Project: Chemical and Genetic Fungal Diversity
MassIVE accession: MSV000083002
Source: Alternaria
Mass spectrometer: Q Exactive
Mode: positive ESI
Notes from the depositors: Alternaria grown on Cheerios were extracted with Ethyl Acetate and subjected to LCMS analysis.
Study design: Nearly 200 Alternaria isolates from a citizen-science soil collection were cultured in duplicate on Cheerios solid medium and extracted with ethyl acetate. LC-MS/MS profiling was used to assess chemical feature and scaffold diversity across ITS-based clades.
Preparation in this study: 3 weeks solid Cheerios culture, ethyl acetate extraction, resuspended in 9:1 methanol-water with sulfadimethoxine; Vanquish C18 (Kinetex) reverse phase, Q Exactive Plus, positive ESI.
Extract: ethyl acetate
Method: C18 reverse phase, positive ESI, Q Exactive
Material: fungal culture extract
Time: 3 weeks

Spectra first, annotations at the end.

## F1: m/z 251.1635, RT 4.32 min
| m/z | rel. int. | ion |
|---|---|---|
| 121.064 | 999 | C8H9O+ loss of C7H14O2 |
| 93.070 | 871 | C7H9+ loss of C8H14O3 |
| 97.065 | 801 | C6H9O+ loss of C9H14O2 |
| 191.143 | 780 | C13H19O+ loss of C2H4O2 |
| 69.070 | 698 | C5H9+ loss of C10H14O3 |
| 209.153 | 593 | C13H21O2+ loss of C2H2O |
| 71.049 | 557 |  |
| 95.049 | 492 | C6H7O+ loss of C9H16O2 |
| 251.163 | 482 | C15H23O3+ precursor |
| 107.085 | 470 | C8H11+ loss of C7H12O3 |
| 149.096 | 402 | C10H13O+ loss of C5H10O2 |
| 121.101 | 367 |  |
| 123.080 | 315 | C8H11O+ loss of C7H12O2 |
| 165.054 | 272 |  |
| 67.054 | 265 | C5H7+ loss of C10H16O3 |
| 95.085 | 255 | C7H11+ loss of C8H12O3 |
| 91.054 | 225 | C7H7+ loss of C8H16O3 |
| 201.075 | 215 |  |
## F2: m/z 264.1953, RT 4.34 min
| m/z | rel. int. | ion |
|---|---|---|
| 246.185 | 999 | C16H24NO+ loss of H2O |
| 105.070 | 935 | C8H9+ loss of C8H17NO2 |
| 122.096 | 622 | C8H12N+ loss of C8H14O2 |
| 148.075 | 353 | C9H10NO+ loss of C7H16O |
| 264.195 | 205 | C16H26NO2+ precursor |
| 139.039 | 186 |  |
| 203.106 | 173 |  |
| 71.049 | 95 |  |
| 247.188 | 85 |  |
| 247.096 | 78 |  |
| 97.101 | 75 | C7H13+ loss of C9H13NO2 |
| 205.122 | 73 |  |
| 57.070 | 62 | C4H9+ |
| 83.049 | 53 | C5H7O+ loss of C11H19NO |
| 55.054 | 45 | C4H7+ |
| 131.085 | 41 |  |
| 83.085 | 37 | C6H11+ loss of C10H15NO2 |
| 106.073 | 37 |  |
## F3: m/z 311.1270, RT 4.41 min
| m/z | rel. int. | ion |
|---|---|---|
| 293.116 | 999 | C19H17O3+ loss of H2O |
| 233.095 | 634 | C17H13O+ loss of C2H6O3 |
| 205.101 | 619 | C16H13+ loss of C3H6O4 |
| 91.054 | 453 | C7H7+ |
| 105.033 | 303 | C7H5O+ |
| 215.085 | 291 | C17H11+ loss of C2H8O4 |
| 261.090 | 267 | C18H13O2+ loss of CH6O2 |
| 279.101 | 260 | C18H15O3+ loss of CH4O |
| 232.088 | 254 | C17H12O+• |
| 247.111 | 188 | C18H15O+ loss of CH2O2 + H2O |
| 127.075 | 184 | C7H11O2+ loss of C12H8O2 |
| 204.093 | 131 | C16H12+• |
| 294.120 | 127 |  |
| 203.085 | 112 | C16H11+ loss of C3H8O4 |
| 275.106 | 110 | C19H15O2+ loss of 2 H2O |
| 265.121 | 102 | C18H17O2+ loss of CH2O2 |
| 217.101 | 100 | C17H13+ loss of C2H6O4 |
| 85.065 | 80 | C5H9O+ |
## F4: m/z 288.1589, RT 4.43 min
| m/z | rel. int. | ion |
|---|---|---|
| 105.070 | 999 | C8H9+ loss of C9H13NO3 |
| 242.153 | 833 | C16H20NO+ loss of CH2O2 |
| 141.091 | 732 | C8H13O2+ loss of C9H9NO |
| 288.159 | 460 | C17H22NO3+ precursor |
| 123.080 | 299 | C8H11O+ loss of C9H11NO2 |
| 122.096 | 223 | C8H12N+ loss of C9H10O3 |
| 167.070 | 167 | C9H11O3+ loss of C8H11N |
| 120.080 | 132 | C8H10N+ loss of C9H12O3 |
| 95.085 | 132 | C7H11+ loss of C10H11NO3 |
| 270.148 | 129 | C17H20NO2+ loss of H2O |
| 93.070 | 103 | C7H9+ loss of C10H13NO3 |
| 243.157 | 99 |  |
| 243.101 | 85 | C15H15O3+ loss of C2H7N |
| 95.049 | 68 | C6H7O+ loss of C11H15NO2 |
| 121.064 | 67 | C8H9O+ loss of C9H13NO2 |
| 139.075 | 66 | C8H11O2+ loss of C9H11NO |
| 106.073 | 51 |  |
| 149.059 | 50 | C9H9O2+ loss of C8H13NO |
## F5: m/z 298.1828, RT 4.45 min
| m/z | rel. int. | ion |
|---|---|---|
| 202.089 | 999 | C9H16NO2S+ loss of C7H12 |
| 298.182 | 887 | C16H28NO2S+ precursor |
| 86.060 | 336 | C4H8NO+ |
| 156.084 | 247 | C8H14NS+ loss of C8H14O2 |
| 188.074 | 180 | C8H14NO2S+ loss of C8H14 |
| 104.070 | 153 | C4H10NO2+ loss of C12H18S |
| 107.085 | 128 | C8H11+ loss of C8H17NO2S |
| 121.101 | 116 |  |
| 163.148 | 112 | C12H19+ loss of C4H9NO2S |
| 157.101 | 110 | C12H13+ loss of C4H15NO2S |
| 81.070 | 109 | C6H9+ |
| 95.085 | 108 | C7H11+ |
| 69.070 | 91 | C5H9+ |
| 145.101 | 89 | C11H13+ loss of C5H15NO2S |
| 93.070 | 79 | C7H9+ |
| 131.085 | 75 | C10H11+ loss of C6H17NO2S |
| 105.070 | 73 | C8H9+ loss of C8H19NO2S |
| 252.177 | 71 | C15H26NS+ loss of CH2O2 |
## F6: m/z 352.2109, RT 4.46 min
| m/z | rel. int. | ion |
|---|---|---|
| 334.200 | 999 | C19H28NO4+ loss of H2O |
| 306.205 | 695 | C18H28NO3+ loss of CH2O2 |
| 288.195 | 366 | C18H26NO2+ loss of CH2O2 + H2O |
| 352.211 | 356 | C19H30NO5+ precursor |
| 192.138 | 152 | C12H18NO+ loss of C7H12O4 |
| 238.143 | 135 | C13H20NO3+ loss of C6H10O2 |
| 335.203 | 130 |  |
| 69.070 | 110 | C5H9+ |
| 280.154 | 96 | C15H22NO4+ loss of C4H8O |
| 307.209 | 95 |  |
| 72.081 | 71 | C4H10N+ |
| 260.200 | 64 | C17H26NO+ loss of C2H4O4 |
| 289.198 | 54 |  |
| 233.140 | 37 |  |
| 161.132 | 35 |  |
| 111.080 | 33 |  |
| 189.127 | 30 |  |
| 234.148 | 30 |  |
## F7: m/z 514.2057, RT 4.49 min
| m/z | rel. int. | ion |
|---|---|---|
| 187.060 | 999 | C8H11O5+ |
| 109.028 | 899 | C6H5O2+ |
| 127.039 | 525 | C6H7O3+ |
| 145.049 | 513 | C6H9O4+ |
| 85.028 | 484 | C4H5O2+ |
| 69.033 | 349 | C4H5O+ |
| 81.033 | 299 | C5H5O+ |
| 205.070 | 281 | C8H13O6+ |
| 97.028 | 277 | C5H5O2+ |
| 261.090 | 269 | C18H13O2+ |
| 99.044 | 170 | C5H7O2+ |
| 293.116 | 165 | C19H17O3+ |
| 126.055 | 82 |  |
| 383.126 | 70 | C25H19O4+ loss of C2H13NO5 |
| 108.044 | 62 |  |
| 285.090 | 50 |  |
| 186.076 | 50 | C8H12NO4+ |
| 103.039 | 43 | C4H7O3+ |
## F8: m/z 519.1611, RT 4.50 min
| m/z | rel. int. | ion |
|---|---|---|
| 519.161 | 999 | C27H28NaO9+ precursor |
| 314.090 | 152 | C19H15NaO3+• |
| 299.067 | 97 | C18H12NaO3+ |
| 227.052 | 70 | C8H12NaO6+ |
| 315.097 | 42 |  |
| 300.072 | 18 |  |
| 169.047 | 12 | C6H10NaO4+ |
| 211.057 | 9 | C8H12NaO5+ |
| 313.082 | 5 |  |
## F9: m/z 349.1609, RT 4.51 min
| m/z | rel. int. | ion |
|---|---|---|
| 349.160 | 999 | C17H26NaO6+ precursor |
| 81.070 | 104 | C6H9+ |
| 332.185 | 90 |  |
| 95.049 | 85 | C6H7O+ |
| 205.122 | 84 | C13H17O2+ loss of C4H9NaO4 |
| 223.093 | 79 | C10H16NaO4+ loss of C7H10O2 |
| 187.111 | 73 | C13H15O+ loss of C4H11NaO5 |
| 109.064 | 58 | C7H9O+ |
| 97.065 | 58 | C6H9O+ |
| 119.085 | 57 | C9H11+ |
| 159.116 | 55 | C12H15+ loss of C5H11NaO6 |
| 85.065 | 53 | C5H9O+ |
| 69.070 | 51 | C5H9+ |
| 205.083 | 51 | C10H14NaO3+ loss of C7H12O3 |
| 93.070 | 50 | C7H9+ |
| 145.101 | 48 | C11H13+ |
| 305.171 | 44 | C16H26NaO4+ loss of CO2 |
| 107.085 | 42 | C8H11+ |
## F10: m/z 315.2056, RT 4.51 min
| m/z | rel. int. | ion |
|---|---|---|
| 315.205 | 999 | C19H27N2O2+ precursor |
| 259.143 | 164 | C15H19N2O2+ loss of C4H8 |
| 300.182 | 104 | C18H24N2O2+• |
| 242.177 | 93 | C16H22N2+• |
| 227.153 | 43 | C15H19N2+ loss of C4H8O2 |
| 200.130 | 32 | C13H16N2+• |
| 241.169 | 27 | C16H21N2+ loss of C3H6O2 |
| 213.138 | 14 | C14H17N2+ loss of C5H10O2 |
| 260.146 | 13 |  |
| 244.120 | 12 |  |
| 301.186 | 11 |  |
| 271.143 | 10 | C16H19N2O2+ loss of C3H8 |
| 243.180 | 9 |  |
| 215.153 | 6 |  |
## F11: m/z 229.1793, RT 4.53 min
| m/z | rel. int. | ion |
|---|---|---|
| 139.111 | 999 | C9H15O+ loss of C4H10O2 |
| 140.115 | 185 |  |
| 109.101 | 184 | C8H13+ loss of C5H12O3 |
| 71.049 | 119 | C4H7O+ loss of C9H18O2 |
| 95.085 | 113 | C7H11+ loss of C6H14O3 |
| 69.070 | 80 | C5H9+ loss of C8H16O3 |
| 83.049 | 79 | C5H7O+ loss of C8H18O2 |
| 97.065 | 78 | C6H9O+ loss of C7H16O2 |
| 121.101 | 75 |  |
| 67.054 | 64 | C5H7+ loss of C8H18O3 |
| 81.070 | 48 | C6H9+ loss of C7H16O3 |
| 55.054 | 46 | C4H7+ loss of C9H18O3 |
| 111.080 | 39 |  |
| 125.096 | 37 |  |
| 93.070 | 34 |  |
| 69.033 | 31 |  |
| 107.085 | 28 |  |
| 193.158 | 28 |  |
## F12: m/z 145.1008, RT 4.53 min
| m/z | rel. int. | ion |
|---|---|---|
| 145.101 | 999 | C11H13+ precursor |
| 117.070 | 301 | C9H9+ loss of C2H4 |
| 118.065 | 278 |  |
| 105.070 | 93 | C8H9+ loss of C3H4 |
| 122.019 | 91 |  |
| 130.077 | 85 | C10H10+• |
| 81.070 | 79 | C6H9+ loss of C5H4 |
| 91.054 | 65 | C7H7+ loss of C4H6 |
| 143.085 | 40 |  |
| 121.966 | 31 |  |
| 115.054 | 29 | C9H7+ loss of C2H6 |
| 100.112 | 29 |  |
| 127.075 | 24 |  |
| 85.065 | 23 |  |
| 67.054 | 21 | C5H7+ loss of C6H6 |
| 109.064 | 19 |  |
| 129.069 | 14 | C10H9+ loss of CH4 |
| 128.062 | 11 |  |

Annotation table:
F1 (251.1635): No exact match. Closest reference: 2-(6-hydroxy-6-methyloctyl)-2H-furan-5-one, CCC(C)(O)CCCCCC1C=CC(=O)O1 ([M+H-H2O]+ 209.1536), shifted by +42.0106 (+C2H2O). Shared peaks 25, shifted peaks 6. Ion formula C15H23O3+. The link is tentative.
F2 (264.1953): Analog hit: 3-hydroxynonanoyl phenethylamine | CCCCCCC(O)CC(=O)NCCc1ccccc1 | [M+H]+ | delta -14.0157 | -CH2. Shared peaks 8, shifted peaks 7. Ion C16H26NO2+, neutral C16H25NO2. Likely change: one CH2 fewer (demethylated form or lower homolog). The formula is firmer than the structure.
F3 (311.1270): Composition C19H19O4+; not identified further.
F4 (288.1589): Ion C17H22NO3+, likely [M+H]+ of C17H21NO3; structure open.
F5 (298.1828): Ion formula probably C16H28NO2S+.
F6 (352.2109): Ion C19H30NO5+, likely [M+H]+ of C19H29NO5; structure open.
F7 (514.2057): Ion C27H32NO9+, likely [M+NH4]+ of C27H28O9; structure open. Class: Benzene and substituted derivatives.
F8 (519.1611): Ion C27H28NaO9+, likely [M+Na]+ of C27H28O9; structure open.
F9 (349.1609): Ion C17H26NaO6+, likely [M+Na]+ of C17H26O6; structure open.
F10 (315.2056): Composition C19H27N2O2+; not identified further.
F11 (229.1793): Composition C13H25O3+; not identified further.
F12 (145.1008): Composition C11H13+; not identified further.
